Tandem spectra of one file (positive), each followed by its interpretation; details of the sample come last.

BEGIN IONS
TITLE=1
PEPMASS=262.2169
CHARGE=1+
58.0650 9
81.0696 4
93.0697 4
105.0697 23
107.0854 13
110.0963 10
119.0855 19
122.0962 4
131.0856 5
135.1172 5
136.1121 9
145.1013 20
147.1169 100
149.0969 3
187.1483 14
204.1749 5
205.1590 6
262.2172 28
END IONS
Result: Composition C17H28NO+; not identified further. Confidence 0.99. Retention 5.7 min.
Annotated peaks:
- 262.2172 = C17H28NO+ (precursor)
- 205.1590 = C14H21O+ (loss of C3H7N)
- 204.1749 = C14H22N+ (loss of C3H6O)
- 187.1483 = C14H19+ (loss of C3H9NO)
- 147.1169 = C11H15+ (loss of C6H13NO)
- 145.1013 = C11H13+ (loss of C6H15NO)
- 136.1121 = C9H14N+ (loss of C8H14O)
- 135.1172 = C10H15+ (loss of C7H13NO)
- 131.0856 = C10H11+ (loss of C7H17NO)
- 122.0962 = C8H12N+ (loss of C9H16O)
- 119.0855 = C9H11+ (loss of C8H17NO)
- 110.0963 = C7H12N+ (loss of C10H16O)
- 107.0854 = C8H11+ (loss of C9H17NO)
- 105.0697 = C8H9+ (loss of C9H19NO)
- 58.0650 = C3H8N+

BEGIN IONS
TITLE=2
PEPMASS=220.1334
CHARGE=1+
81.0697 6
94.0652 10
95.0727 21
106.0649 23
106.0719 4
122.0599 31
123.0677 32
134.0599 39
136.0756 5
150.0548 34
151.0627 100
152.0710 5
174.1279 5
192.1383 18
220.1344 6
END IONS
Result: Likely formula C13H17NO2 ([M+H]+, ion C13H18NO2+). Confidence 0.73. Retention 5.3 min.
Annotated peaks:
- 220.1344 = C13H18NO2+ (precursor)
- 192.1383 = C12H18NO+ (loss of CO)
- 174.1279 = C12H16N+ (loss of CH2O2)
- 152.0710 = C8H10NO2+ (loss of C5H8)
- 151.0627 = C8H9NO2+•
- 150.0548 = C8H8NO2+ (loss of C5H10)
- 136.0756 = C8H10NO+ (loss of C5H8O)
- 134.0599 = C8H8NO+ (loss of C5H10O)
- 123.0677 = C7H9NO+•
- 122.0599 = C7H8NO+ (loss of C6H10O)
- 106.0649 = C7H8N+ (loss of C6H10O2)
- 94.0652 = C6H8N+ (loss of C7H10O2)
- 81.0697 = C6H9+ (loss of C7H9NO2)

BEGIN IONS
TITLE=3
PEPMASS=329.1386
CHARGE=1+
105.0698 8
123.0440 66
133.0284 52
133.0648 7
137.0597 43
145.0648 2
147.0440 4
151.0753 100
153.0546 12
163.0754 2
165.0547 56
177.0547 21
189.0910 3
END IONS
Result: Composition C19H21O5+; not identified further. Confidence 1.00. Retention 6.0 min.
Annotated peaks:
- 177.0547 = C10H9O3+ (loss of C9H12O2)
- 165.0547 = C9H9O3+ (loss of C10H12O2)
- 153.0546 = C8H9O3+ (loss of C11H12O2)
- 151.0753 = C9H11O2+ (loss of C10H10O3)
- 147.0440 = C9H7O2+ (loss of C10H14O3)
- 137.0597 = C8H9O2+ (loss of C11H12O3)
- 133.0648 = C9H9O+ (loss of C10H12O4)
- 133.0284 = C8H5O2+ (loss of C11H16O3)
- 123.0440 = C7H7O2+
- 105.0698 = C8H9+

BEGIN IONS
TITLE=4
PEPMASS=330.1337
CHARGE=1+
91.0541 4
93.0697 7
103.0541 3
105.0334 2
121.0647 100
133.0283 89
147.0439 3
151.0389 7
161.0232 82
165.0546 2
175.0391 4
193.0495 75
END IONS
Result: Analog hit: feruloyltyramine | COc1cc(C=CC(=O)NCCc2ccc(O)cc2)ccc1O | [M+H]+ | delta +15.9949 | +O. Ion C18H20NO5+, neutral C18H19NO5. Suggests an extra oxygen (hydroxylated or oxidized form). The formula is firmer than the structure. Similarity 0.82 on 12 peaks. Retention 5.4 min.
Annotated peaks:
- 193.0495 = C10H9O4+ (loss of C8H11NO)
- 165.0546 = C9H9O3+ (loss of C9H11NO2)
- 161.0232 = C9H5O3+ (loss of C9H15NO2)
- 151.0389 = C8H7O3+ (loss of C10H13NO2)
- 133.0283 = C8H5O2+ (loss of C10H15NO3)
- 121.0647 = C8H9O+
- 105.0334 = C7H5O+
- 103.0541 = C8H7+
- 93.0697 = C7H9+
- 91.0541 = C7H7+

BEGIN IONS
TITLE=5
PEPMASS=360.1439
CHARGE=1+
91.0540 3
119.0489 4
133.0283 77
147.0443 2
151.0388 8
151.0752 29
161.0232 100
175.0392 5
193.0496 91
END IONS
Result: Composition C19H22NO6+; not identified further. Confidence 1.00. Retention 5.6 min.
Annotated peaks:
- 193.0496 = C10H9O4+ (loss of C9H13NO2)
- 175.0392 = C10H7O3+ (loss of C9H15NO3)
- 161.0232 = C9H5O3+ (loss of C10H17NO3)
- 151.0752 = C9H11O2+
- 151.0388 = C8H7O3+
- 133.0283 = C8H5O2+
- 119.0489 = C8H7O+

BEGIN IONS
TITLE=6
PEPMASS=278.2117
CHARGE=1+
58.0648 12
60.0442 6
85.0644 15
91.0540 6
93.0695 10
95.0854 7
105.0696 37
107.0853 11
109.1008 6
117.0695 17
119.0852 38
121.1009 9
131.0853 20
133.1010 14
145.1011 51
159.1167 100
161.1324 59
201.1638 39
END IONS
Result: Composition C17H28NO2+; not identified further. Confidence 0.99. Retention 5.7 min.
Annotated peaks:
- 201.1638 = C15H21+ (loss of C2H7NO2)
- 161.1324 = C12H17+ (loss of C5H11NO2)
- 159.1167 = C12H15+ (loss of C5H13NO2)
- 145.1011 = C11H13+ (loss of C6H15NO2)
- 133.1010 = C10H13+ (loss of C7H15NO2)
- 131.0853 = C10H11+ (loss of C7H17NO2)
- 121.1009 = C9H13+ (loss of C8H15NO2)
- 119.0852 = C9H11+ (loss of C8H17NO2)
- 117.0695 = C9H9+ (loss of C8H19NO2)
- 109.1008 = C8H13+ (loss of C9H15NO2)
- 107.0853 = C8H11+ (loss of C9H17NO2)
- 105.0696 = C8H9+ (loss of C9H19NO2)
- 95.0854 = C7H11+ (loss of C10H17NO2)
- 93.0695 = C7H9+ (loss of C10H19NO2)
- 91.0540 = C7H7+ (loss of C10H21NO2)
- 85.0644 = C5H9O+ (loss of C12H19NO)
- 60.0442 = C2H6NO+
- 58.0648 = C3H8N+

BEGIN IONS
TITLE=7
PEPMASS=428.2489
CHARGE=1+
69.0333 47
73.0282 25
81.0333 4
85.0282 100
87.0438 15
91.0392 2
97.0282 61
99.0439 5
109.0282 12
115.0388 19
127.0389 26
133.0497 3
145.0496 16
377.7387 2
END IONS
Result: Likely formula C18H34O10 ([M+NH4]+, ion C18H38NO10+). Confidence 0.97. Retention 5.7 min.
Structure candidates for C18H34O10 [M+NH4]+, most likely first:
- CCCCCCCOC1OC(COC2OCC(O)C(O)C2O)C(O)C(O)C1O (in silico) (20%)
- other (80%)
Annotated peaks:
- 145.0496 = C6H9O4+
- 127.0389 = C6H7O3+
- 115.0388 = C5H7O3+
- 109.0282 = C6H5O2+
- 99.0439 = C5H7O2+
- 97.0282 = C5H5O2+
- 87.0438 = C4H7O2+
- 85.0282 = C4H5O2+
- 73.0282 = C3H5O2+
- 69.0333 = C4H5O+

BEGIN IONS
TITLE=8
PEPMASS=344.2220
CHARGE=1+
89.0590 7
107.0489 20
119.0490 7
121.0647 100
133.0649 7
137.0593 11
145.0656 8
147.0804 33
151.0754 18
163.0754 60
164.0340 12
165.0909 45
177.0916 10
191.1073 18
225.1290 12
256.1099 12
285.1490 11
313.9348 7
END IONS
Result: Best ion formula, uncertain: C21H30NO3+. Confidence 0.64. Retention 5.5 min.
Annotated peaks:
- 285.1490 = C18H21O3+ (loss of C3H9N)
- 256.1099 = C16H16O3+•
- 191.1073 = C12H15O2+ (loss of C9H15NO)
- 177.0916 = C11H13O2+ (loss of C10H17NO)
- 165.0909 = C10H13O2+ (loss of C11H17NO)
- 164.0340 = C8H6NO3+ (loss of C13H24)
- 163.0754 = C10H11O2+ (loss of C11H19NO)
- 151.0754 = C9H11O2+ (loss of C12H19NO)
- 147.0804 = C10H11O+ (loss of C11H19NO2)
- 137.0593 = C8H9O2+
- 133.0649 = C9H9O+
- 121.0647 = C8H9O+
- 119.0490 = C8H7O+
- 107.0489 = C7H7O+

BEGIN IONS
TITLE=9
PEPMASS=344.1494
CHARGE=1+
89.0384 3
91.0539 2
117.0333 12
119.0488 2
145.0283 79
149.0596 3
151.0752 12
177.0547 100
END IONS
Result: Neutral formula C19H21NO5 ([M+H]+); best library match n-feruloyl-3-methoxytyramine, SMILES c1(CCN=C(O)C=Cc2ccc(O)c(OC)c2)ccc(O)c(OC)c1. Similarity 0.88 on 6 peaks. Retention 6.0 min.
Annotated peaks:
- 177.0547 = C10H9O3+ (loss of C9H13NO2)
- 151.0752 = C9H11O2+ (loss of C10H11NO3)
- 149.0596 = C9H9O2+ (loss of C10H13NO3)
- 145.0283 = C9H5O2+ (loss of C10H17NO3)
- 119.0488 = C8H7O+
- 117.0333 = C8H5O+

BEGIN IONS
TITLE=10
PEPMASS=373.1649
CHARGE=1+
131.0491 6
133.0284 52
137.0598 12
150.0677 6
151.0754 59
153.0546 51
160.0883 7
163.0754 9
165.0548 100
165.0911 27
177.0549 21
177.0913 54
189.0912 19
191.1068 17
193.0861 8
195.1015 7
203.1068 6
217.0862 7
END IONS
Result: Composition C21H25O6+; not identified further. Confidence 0.99. Retention 6.6 min.
Annotated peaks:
- 217.0862 = C13H13O3+ (loss of C8H12O3)
- 203.1068 = C13H15O2+ (loss of C8H10O4)
- 195.1015 = C11H15O3+ (loss of C10H10O3)
- 193.0861 = C11H13O3+ (loss of C10H12O3)
- 191.1068 = C12H15O2+ (loss of C9H10O4)
- 189.0912 = C12H13O2+ (loss of C9H12O4)
- 177.0913 = C11H13O2+ (loss of C10H12O4)
- 177.0549 = C10H9O3+ (loss of C11H16O3)
- 165.0911 = C10H13O2+
- 165.0548 = C9H9O3+
- 163.0754 = C10H11O2+
- 153.0546 = C8H9O3+
- 151.0754 = C9H11O2+
- 137.0598 = C8H9O2+
- 133.0284 = C8H5O2+
- 131.0491 = C9H7O+

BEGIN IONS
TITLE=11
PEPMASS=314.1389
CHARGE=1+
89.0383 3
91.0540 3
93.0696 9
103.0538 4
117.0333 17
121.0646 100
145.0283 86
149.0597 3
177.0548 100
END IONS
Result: C18H19NO4, seen as [M+H]+. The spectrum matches feruloyltyramine, COc1cc(C=CC(=O)NCCc2ccc(O)cc2)ccc1O (MSI level 2). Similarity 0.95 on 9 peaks. Retention 5.9 min.
Annotated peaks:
- 177.0548 = C10H9O3+ feruloyl acylium
- 149.0597 = C9H9O2+ (piece *C=Cc1ccc(O)c(OC)c1)
- 145.0283 = C9H5O2+ (loss of C9H15NO2)
- 121.0646 = C8H9O+ (piece *CCc1ccc(O)cc1)
- 117.0333 = C8H5O+ (loss of C10H15NO3)
- 103.0538 = C8H7+
- 93.0696 = C7H9+
- 91.0540 = C7H7+ benzyl/tropylium
- 89.0383 = C7H5+

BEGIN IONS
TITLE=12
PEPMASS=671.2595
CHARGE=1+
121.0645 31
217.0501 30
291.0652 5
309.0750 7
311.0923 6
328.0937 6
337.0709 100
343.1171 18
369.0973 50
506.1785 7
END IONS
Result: Likely formula C37H38N2O10 ([M+H]+, ion C37H39N2O10+). Confidence 0.99. Retention 6.4 min.
Structure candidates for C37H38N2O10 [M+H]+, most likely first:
- COc1cc(C2c3c(cc(OC)c(O)c3OC)C=C(C(=O)NCCc3ccc(O)cc3)C2C(=O)NCCc2ccc(O)cc2)cc(O)c1O (10%)
- COc1cc(C2c3c(cc(O)c(O)c3OC)C=C(C(=O)NCCc3ccc(O)cc3)C2C(=O)NCCc2ccc(O)cc2)cc(OC)c1O (in silico) (5%)
- COc1cc(C2c3c(cc(OC)c(O)c3O)C=C(C(=O)NCCc3ccc(O)cc3)C2C(=O)NCCc2ccc(O)cc2)cc(OC)c1O (in silico) (4%)
- other (81%)
Annotated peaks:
- 506.1785 = C28H28NO8+ (loss of C9H11NO2)
- 369.0973 = C20H17O7+
- 343.1171 = C19H19O6+
- 337.0709 = C19H13O6+
- 309.0750 = C18H13O5+
- 291.0652 = C18H11O4+
- 217.0501 = C12H9O4+
- 121.0645 = C8H9O+

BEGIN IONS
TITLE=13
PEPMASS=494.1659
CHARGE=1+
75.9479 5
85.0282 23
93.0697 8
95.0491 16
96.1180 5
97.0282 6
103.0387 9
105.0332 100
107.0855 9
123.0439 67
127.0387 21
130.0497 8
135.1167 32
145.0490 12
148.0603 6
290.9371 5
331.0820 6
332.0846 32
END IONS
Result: Composition C23H28NO11+; not identified further. Confidence 0.93. Retention 5.4 min.
Annotated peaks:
- 145.0490 = C6H9O4+
- 135.1167 = C10H15+
- 127.0387 = C6H7O3+
- 123.0439 = C7H7O2+
- 107.0855 = C8H11+
- 105.0332 = C7H5O+
- 103.0387 = C4H7O3+
- 97.0282 = C5H5O2+
- 95.0491 = C6H7O+
- 93.0697 = C7H9+
- 85.0282 = C4H5O2+

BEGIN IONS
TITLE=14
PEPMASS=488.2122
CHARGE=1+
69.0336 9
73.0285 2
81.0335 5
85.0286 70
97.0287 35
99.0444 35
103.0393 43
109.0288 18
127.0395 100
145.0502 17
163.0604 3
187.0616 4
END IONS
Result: Likely formula C22H30O11 ([M+NH4]+, ion C22H34NO11+). Confidence 0.97. Retention 6.4 min.
Structure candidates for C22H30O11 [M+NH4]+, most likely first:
- C=CCc1ccc(OC2OC(COC(=O)CC(C)(O)CC(=O)O)C(O)C(O)C2O)c(OC)c1 (in silico) (15%)
- other (85%)
Annotated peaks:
- 145.0502 = C6H9O4+
- 127.0395 = C6H7O3+
- 109.0288 = C6H5O2+
- 103.0393 = C4H7O3+
- 99.0444 = C5H7O2+
- 97.0287 = C5H5O2+
- 85.0286 = C4H5O2+
- 81.0335 = C5H5O+
- 69.0336 = C4H5O+

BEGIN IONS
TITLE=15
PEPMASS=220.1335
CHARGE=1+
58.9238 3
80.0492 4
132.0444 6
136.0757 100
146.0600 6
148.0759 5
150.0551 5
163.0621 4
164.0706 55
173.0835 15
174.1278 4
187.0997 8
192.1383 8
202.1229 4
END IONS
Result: Likely formula C13H17NO2 ([M+H]+, ion C13H18NO2+). Confidence 0.84. Retention 6.6 min.
Annotated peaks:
- 202.1229 = C13H16NO+ (loss of H2O)
- 192.1383 = C12H18NO+ (loss of CO)
- 174.1278 = C12H16N+ (loss of CH2O2)
- 173.0835 = C11H11NO+•
- 164.0706 = C9H10NO2+ (loss of C4H8)
- 150.0551 = C8H8NO2+ (loss of C5H10)
- 148.0759 = C9H10NO+ (loss of C4H8O)
- 146.0600 = C9H8NO+ (loss of C4H10O)
- 136.0757 = C8H10NO+ (loss of C5H8O)
- 132.0444 = C8H6NO+ (loss of C5H12O)
- 80.0492 = C5H6N+ (loss of C8H12O2)

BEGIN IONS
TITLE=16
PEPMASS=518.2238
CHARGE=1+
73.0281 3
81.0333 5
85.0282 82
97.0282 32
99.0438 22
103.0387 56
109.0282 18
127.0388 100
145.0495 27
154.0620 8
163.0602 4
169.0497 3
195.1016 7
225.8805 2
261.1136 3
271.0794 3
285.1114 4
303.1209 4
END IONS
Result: Likely formula C23H32O12 ([M+NH4]+, ion C23H36NO12+). Confidence 0.98. Retention 5.8 min.
Structure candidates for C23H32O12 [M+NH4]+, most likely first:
- C=CCc1cc(OC)c(OC2OC(COC(=O)CC(C)(O)CC(=O)O)C(O)C(O)C2O)c(OC)c1 (in silico) (22%)
- other (78%)
Annotated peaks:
- 195.1016 = C11H15O3+
- 145.0495 = C6H9O4+
- 127.0388 = C6H7O3+
- 109.0282 = C6H5O2+
- 103.0387 = C4H7O3+
- 99.0438 = C5H7O2+
- 97.0282 = C5H5O2+
- 85.0282 = C4H5O2+
- 81.0333 = C5H5O+

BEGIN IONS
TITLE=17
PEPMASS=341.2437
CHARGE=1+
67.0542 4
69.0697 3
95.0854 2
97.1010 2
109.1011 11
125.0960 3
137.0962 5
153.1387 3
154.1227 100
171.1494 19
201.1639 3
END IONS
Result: Likely formula C18H32N2O4 ([M+H]+, ion C18H33N2O4+). Confidence 0.84. Retention 5.7 min.
Annotated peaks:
- 171.1494 = C9H19N2O+ (loss of C9H14O3)
- 154.1227 = C9H16NO+ (loss of C9H17NO3)
- 137.0962 = C9H13O+
- 109.1011 = C8H13+

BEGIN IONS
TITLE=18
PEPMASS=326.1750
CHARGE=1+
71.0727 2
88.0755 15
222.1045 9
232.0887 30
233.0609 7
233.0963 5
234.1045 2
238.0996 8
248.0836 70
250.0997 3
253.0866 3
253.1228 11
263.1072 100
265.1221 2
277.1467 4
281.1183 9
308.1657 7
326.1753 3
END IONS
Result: Composition C20H24NO3+; not identified further. Confidence 0.99. Retention 5.7 min.
Annotated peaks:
- 326.1753 = C20H24NO3+ (precursor)
- 263.1072 = C18H15O2+ (loss of C2H9NO)
- 253.1228 = C17H17O2+ (loss of C3H7NO)
- 248.0836 = C17H12O2+•
- 233.0963 = C17H13O+ (loss of C3H11NO2)
- 232.0887 = C17H12O+•
- 88.0755 = C4H10NO+

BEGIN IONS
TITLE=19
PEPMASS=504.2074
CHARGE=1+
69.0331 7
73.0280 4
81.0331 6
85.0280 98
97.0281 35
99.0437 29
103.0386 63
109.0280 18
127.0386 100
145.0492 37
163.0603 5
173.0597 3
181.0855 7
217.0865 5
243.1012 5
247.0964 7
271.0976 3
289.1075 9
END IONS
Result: Likely formula C22H30O12 ([M+NH4]+, ion C22H34NO12+). Confidence 0.99. Retention 5.3 min.
Annotated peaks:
- 247.0964 = C14H15O4+
- 243.1012 = C15H15O3+
- 217.0865 = C13H13O3+
- 181.0855 = C10H13O3+
- 163.0603 = C6H11O5+
- 145.0492 = C6H9O4+
- 127.0386 = C6H7O3+
- 109.0280 = C6H5O2+
- 103.0386 = C4H7O3+
- 99.0437 = C5H7O2+
- 97.0281 = C5H5O2+
- 85.0280 = C4H5O2+
- 81.0331 = C5H5O+
- 73.0280 = C3H5O2+
- 69.0331 = C4H5O+

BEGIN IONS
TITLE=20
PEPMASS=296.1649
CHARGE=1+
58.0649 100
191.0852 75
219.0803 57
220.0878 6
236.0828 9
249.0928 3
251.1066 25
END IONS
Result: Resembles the [M]+ spectrum of Magnoflorine (COc1ccc2c(c1O)-c1c(O)c(OC)cc3c1C(C2)[N+](C)(C)CC3, m/z 342.1700); the precursor differs by -CH2O2. That gives C19H22NO2+. The scaffold is a hypothesis. Retention 6.3 min.
Annotated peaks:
- 251.1066 = C17H15O2+ (loss of C2H7N)
- 219.0803 = C16H11O+ (loss of C3H11NO)
- 191.0852 = C15H11+ (loss of C4H11NO2)
- 58.0649 = C3H8N+

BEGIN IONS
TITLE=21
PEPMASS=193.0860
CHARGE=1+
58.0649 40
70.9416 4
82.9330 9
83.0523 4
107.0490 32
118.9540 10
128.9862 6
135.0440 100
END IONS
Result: Composition C11H13O3+; not identified further. Confidence 1.00. Retention 6.1 min.
Structure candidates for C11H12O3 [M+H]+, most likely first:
- Piperonyl acetone, CC(=O)CCc1ccc2c(c1)OCO2 (19%)
- other (81%)
Annotated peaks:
- 135.0440 = C8H7O2+ (loss of C3H6O)
- 107.0490 = C7H7O+ (loss of C4H6O2)

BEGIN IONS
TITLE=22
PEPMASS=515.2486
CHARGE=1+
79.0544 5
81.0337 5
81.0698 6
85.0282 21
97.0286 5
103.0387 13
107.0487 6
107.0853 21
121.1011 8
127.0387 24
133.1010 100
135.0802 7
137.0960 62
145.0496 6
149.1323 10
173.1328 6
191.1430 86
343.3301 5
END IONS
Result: Composition C25H39O11+; not identified further. Confidence 1.00. Retention 6.1 min.
Annotated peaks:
- 191.1430 = C13H19O+
- 173.1328 = C13H17+
- 149.1323 = C11H17+
- 145.0496 = C6H9O4+
- 137.0960 = C9H13O+
- 135.0802 = C9H11O+
- 133.1010 = C10H13+
- 127.0387 = C6H7O3+
- 121.1011 = C9H13+
- 107.0853 = C8H11+
- 107.0487 = C7H7O+
- 103.0387 = C4H7O3+
- 97.0286 = C5H5O2+
- 85.0282 = C4H5O2+
- 81.0698 = C6H9+
- 81.0337 = C5H5O+
- 79.0544 = C6H7+

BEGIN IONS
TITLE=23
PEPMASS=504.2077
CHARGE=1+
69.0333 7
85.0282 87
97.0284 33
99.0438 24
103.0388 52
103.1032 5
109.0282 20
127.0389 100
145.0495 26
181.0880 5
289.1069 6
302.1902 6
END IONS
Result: Likely formula C22H30O12 ([M+NH4]+, ion C22H34NO12+). Confidence 0.98. Retention 5.8 min.
Annotated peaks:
- 145.0495 = C6H9O4+
- 127.0389 = C6H7O3+
- 109.0282 = C6H5O2+
- 103.0388 = C4H7O3+
- 99.0438 = C5H7O2+
- 97.0284 = C5H5O2+
- 85.0282 = C4H5O2+
- 69.0333 = C4H5O+

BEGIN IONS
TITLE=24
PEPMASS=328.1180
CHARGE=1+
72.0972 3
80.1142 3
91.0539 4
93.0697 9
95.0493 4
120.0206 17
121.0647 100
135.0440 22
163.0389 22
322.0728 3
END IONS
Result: Best ion formula, uncertain: C18H18NO5+. Confidence 0.82. Retention 5.4 min.
Annotated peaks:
- 163.0389 = C9H7O3+ (loss of C9H11NO2)
- 135.0440 = C8H7O2+ (loss of C10H11NO3)
- 121.0647 = C8H9O+
- 120.0206 = C7H4O2+•
- 93.0697 = C7H9+
- 91.0539 = C7H7+

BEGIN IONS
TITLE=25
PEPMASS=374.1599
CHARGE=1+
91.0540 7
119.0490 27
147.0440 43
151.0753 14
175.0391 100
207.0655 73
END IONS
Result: Composition C20H24NO6+; not identified further. Confidence 1.00. Retention 6.3 min.
Annotated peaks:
- 207.0655 = C11H11O4+ (loss of C9H13NO2)
- 175.0391 = C10H7O3+ (loss of C10H17NO3)
- 151.0753 = C9H11O2+
- 147.0440 = C9H7O2+
- 119.0490 = C8H7O+
- 91.0540 = C7H7+

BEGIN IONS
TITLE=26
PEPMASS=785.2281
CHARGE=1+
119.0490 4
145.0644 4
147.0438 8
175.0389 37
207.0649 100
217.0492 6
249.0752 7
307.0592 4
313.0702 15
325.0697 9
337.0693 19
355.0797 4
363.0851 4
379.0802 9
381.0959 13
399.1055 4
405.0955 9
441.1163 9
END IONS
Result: Likely formula C38H40O18 ([M+H]+, ion C38H41O18+). Likely class: Flavonoids. Confidence 1.00. Retention 5.7 min.
Annotated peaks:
- 441.1163 = C23H21O9+
- 405.0955 = C23H17O7+
- 381.0959 = C21H17O7+
- 379.0802 = C21H15O7+
- 363.0851 = C21H15O6+
- 355.0797 = C19H15O7+
- 337.0693 = C19H13O6+
- 325.0697 = C18H13O6+
- 313.0702 = C17H13O6+
- 307.0592 = C18H11O5+
- 249.0752 = C13H13O5+
- 217.0492 = C12H9O4+
- 207.0649 = C11H11O4+
- 175.0389 = C10H7O3+
- 147.0438 = C9H7O2+
- 119.0490 = C8H7O+

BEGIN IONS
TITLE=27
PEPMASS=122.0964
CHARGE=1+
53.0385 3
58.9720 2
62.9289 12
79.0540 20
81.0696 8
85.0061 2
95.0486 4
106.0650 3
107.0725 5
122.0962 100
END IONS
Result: Composition C8H12N+; not identified further. Confidence 1.00. Retention 5.7 min.
Annotated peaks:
- 122.0962 = C8H12N+ (precursor)
- 107.0725 = C7H9N+•
- 106.0650 = C7H8N+ (loss of CH4)
- 81.0696 = C6H9+ (loss of C2H3N)
- 79.0540 = C6H7+ (loss of C2H5N)
- 53.0385 = C4H5+ (loss of C4H7N)

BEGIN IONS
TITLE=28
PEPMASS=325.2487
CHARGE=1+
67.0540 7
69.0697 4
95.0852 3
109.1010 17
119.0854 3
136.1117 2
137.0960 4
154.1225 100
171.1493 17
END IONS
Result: Likely formula C18H32N2O3 ([M+H]+, ion C18H33N2O3+). Confidence 0.86. Retention 6.1 min.
Annotated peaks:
- 171.1493 = C9H19N2O+ (loss of C9H14O2)
- 154.1225 = C9H16NO+ (loss of C9H17NO2)
- 109.1010 = C8H13+
- 67.0540 = C5H7+

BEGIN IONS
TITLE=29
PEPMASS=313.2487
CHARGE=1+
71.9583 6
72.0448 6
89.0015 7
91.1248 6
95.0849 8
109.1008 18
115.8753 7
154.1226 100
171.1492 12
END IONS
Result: Composition C17H33N2O3+; not identified further. Confidence 0.95. Retention 5.2 min.
Annotated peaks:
- 171.1492 = C9H19N2O+ (loss of C8H14O2)
- 154.1226 = C9H16NO+ (loss of C8H17NO2)
- 109.1008 = C8H13+
- 95.0849 = C7H11+
- 72.0448 = C3H6NO+

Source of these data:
Organism or sample type: Piper
MS platform: Orbitrap ID-X
Preparation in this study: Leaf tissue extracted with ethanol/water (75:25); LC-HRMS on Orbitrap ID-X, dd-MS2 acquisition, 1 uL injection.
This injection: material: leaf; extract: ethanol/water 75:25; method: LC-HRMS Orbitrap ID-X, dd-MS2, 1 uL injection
Data set: Piper Plants LC-HRMS Screening
MassIVE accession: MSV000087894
